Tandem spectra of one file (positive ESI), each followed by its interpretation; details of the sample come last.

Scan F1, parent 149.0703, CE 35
10-40%: 105.033 [C7H5O+ (CH4N2 lost)] / 121.039 [C6H5N2O+ (C2H4 lost)]. 40-100%: 65.038 [C5H5+ (C3H4N2O lost)] / 108.044 [C6H6NO+ (C2H3N lost)] / 126.054.
ID: Ion formula C8H9N2O+; adduct and structure open. Eluted at 13.0 min.

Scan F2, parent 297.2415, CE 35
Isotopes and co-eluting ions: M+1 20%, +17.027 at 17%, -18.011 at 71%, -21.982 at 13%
40-100%: 81.070 [C6H9+] / 83.981 / 95.085 [C7H11+] / 108.942.
ID: Ion formula C18H33O3+; adduct and structure open. Eluted at 12.8 min.

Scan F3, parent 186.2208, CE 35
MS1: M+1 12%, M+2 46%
10-40%: 146.087. 40-100%: 57.070 [C4H9+ (C8H19N lost)] / 116.972 / 186.221 [C12H28N+ precursor].
ID: Ion formula C12H28N+; adduct and structure open. Likely class: Organonitrogen compounds. Eluted at 12.0 min.

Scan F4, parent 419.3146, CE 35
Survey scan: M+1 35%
10-40%: 338.400 / 399.246 / 404.107. 40-100%: 71.085 [C5H11+] / 149.022 [C8H5O3+].
ID: Ion formula C26H43O4+; adduct and structure open. Likely class: Benzene and substituted derivatives. Eluted at 12.5 min.
Structure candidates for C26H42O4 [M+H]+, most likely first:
- Diisononyl phthalate, CC(C)CCCCCCOC(=O)c1ccccc1C(=O)OCCCCCCC(C)C 0.30
- Octyl decyl phthalate, CCCCCCCCCCOC(=O)c1ccccc1C(=O)OCCCCCCCC 0.04
- bis(4,5-dimethylheptyl) benzene-1,2-dicarboxylate, CCC(C)C(C)CCCOC(=O)c1ccccc1C(=O)OCCCC(C)C(C)CC 0.04
- Dinonyl phthalate, CCCCCCCCCOC(=O)c1ccccc1C(=O)OCCCCCCCCC 0.04
- other 0.58

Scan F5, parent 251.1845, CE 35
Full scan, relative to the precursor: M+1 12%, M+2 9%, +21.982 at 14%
10-40%: 57.033 [C3H5O+ (C9H22O4 lost)] / 68.964 / 74.972 / 204.215. 40-100%: 59.049 [C3H7O+ (C9H20O4 lost)] / 98.984.
ID: Likely formula C12H26O5 ([M+H]+, ion C12H27O5+). Likely class: Organooxygen compounds. Eluted at 12.2 min.
Structure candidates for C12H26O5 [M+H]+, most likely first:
- Tetrapropylene glycol, CC(O)COC(C)COC(C)COC(C)CO 0.46
- 3-[3-[3-(3-hydroxypropoxy)propoxy]propoxy]propan-1-ol, OCCCOCCCOCCCOCCCO 0.10
- CC(O)COCC(C)OC(C)COCC(C)O 0.06
- CC(O)COC(C)COCC(C)OCC(C)O 0.06
- 1-[2-[2-(2-hydroxypropoxy)propoxy]propoxy]propan-2-ol, CC(O)COCC(C)OCC(C)OCC(C)O 0.06
- other 0.26

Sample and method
Instrument: Obitrap ID-X Tribrid
Method: HILIC, positive ESI, metabolomics
Run type: pooled QC
Run details: material: Bone
Study: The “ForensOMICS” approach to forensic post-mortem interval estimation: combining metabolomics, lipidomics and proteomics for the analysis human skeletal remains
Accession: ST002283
